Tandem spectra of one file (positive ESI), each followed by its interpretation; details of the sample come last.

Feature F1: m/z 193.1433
91.054; 95 <C7H7+>
99.080; 77 <C6H11O+>
105.070; 144 <C8H9+>
117.054; 177
117.091; 1000 <C6H13O2+>
119.085; 135
121.101; 57 <C9H13+>
123.080; 59 <C8H11O+>
133.065; 106
133.101; 103
147.081; 207
147.117; 109
148.076; 98
151.075; 61
165.091; 59
175.075; 95
175.088; 53
175.111; 55
Best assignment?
Likely formula C9H20O4 ([M+H]+, ion C9H21O4+). Retention 206 s.

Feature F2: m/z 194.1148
87.044; 326 <C4H7O2+>
93.033; 18 <C6H5O+>
93.070; 17 <C7H9+>
111.044; 112 <C6H7O2+>
120.081; 31 <C8H10N+>
125.060; 136 <C7H9O2+>
135.044; 81
136.075; 18
148.075; 28
149.096; 18
152.107; 17 <C9H14NO+>
153.055; 224
153.090; 10
166.086; 14
166.122; 24
176.071; 16
176.107; 30
194.116; 1000 <precursor>
What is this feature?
The ion is C9H17NNaO2+. Another ion of the same compound would help confirm this. Retention 257 s.

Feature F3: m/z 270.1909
89.060; 693 <C4H9O2+>
103.075; 1000 <C5H11O2+ (*CCOCCOC)>
133.086; 448 <C6H13O3+>
147.102; 286 <C7H15O3+ (*CCOCCOCCOC)>
165.112; 32
177.112; 81 <C8H17O4+>
206.082; 22
208.134; 32
209.139; 41 <C9H21O5+>
210.149; 50
224.093; 22
234.113; 21
252.122; 42
253.165; 626 <C11H25O6+>
What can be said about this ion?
C11H24O6, seen as [M+NH4]+; assigned to 2,5,8,11,14-Pentaoxahexadecan-16-ol, COCCOCCOCCOCCOCCO. Retention 200 s.
Candidates for C11H24O6 [M+NH4]+, with the chance of each: 2,5,8,11,14-Pentaoxahexadecan-16-ol, COCCOCCOCCOCCOCCO: 0.95; none of these: 0.05

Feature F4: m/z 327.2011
87.044; 29
89.060; 1000 <C4H9O2+>
107.070; 27
133.086; 538 <C6H13O3+>
177.112; 101 <C8H17O4+>
217.086; 23
263.092; 24
309.148; 23
327.201; 117 <precursor>
Which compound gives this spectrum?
The ion is C14H31O8+. Retention 201 s.

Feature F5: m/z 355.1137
202.086; 99 <C12H12NO2+>
247.107; 103 <C13H15N2O3+>
248.091; 108 <C13H14NO4+>
263.104; 123 <C13H15N2O4+>
265.118; 95 <C13H17N2O4+>
275.100; 93 <C11H17NO7+•>
277.082; 94 <C13H13N2O5+>
291.098; 269 <C14H15N2O5+>
293.112; 128
309.108; 315 <C14H17N2O6+>
309.146; 117
310.093; 101 <C14H16NO7+>
319.094; 333 <C15H15N2O6+>
337.061; 96
337.103; 831 <C15H17N2O7+>
337.141; 160
338.091; 139
355.113; 1000 <precursor>
Which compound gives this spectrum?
Likely formula C15H18N2O8 ([M+H]+, ion C15H19N2O8+). Retention 59 s.

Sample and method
Source given for the study: environmental samples
Instrument: Q Exactive
Preparation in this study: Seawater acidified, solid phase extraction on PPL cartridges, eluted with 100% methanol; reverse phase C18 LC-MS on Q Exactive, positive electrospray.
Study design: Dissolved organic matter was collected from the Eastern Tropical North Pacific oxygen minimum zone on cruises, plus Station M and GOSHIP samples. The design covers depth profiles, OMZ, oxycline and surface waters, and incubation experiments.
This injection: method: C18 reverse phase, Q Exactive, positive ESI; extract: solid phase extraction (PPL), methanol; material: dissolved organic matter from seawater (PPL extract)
Study: Lab ETNP 2017 and 2018
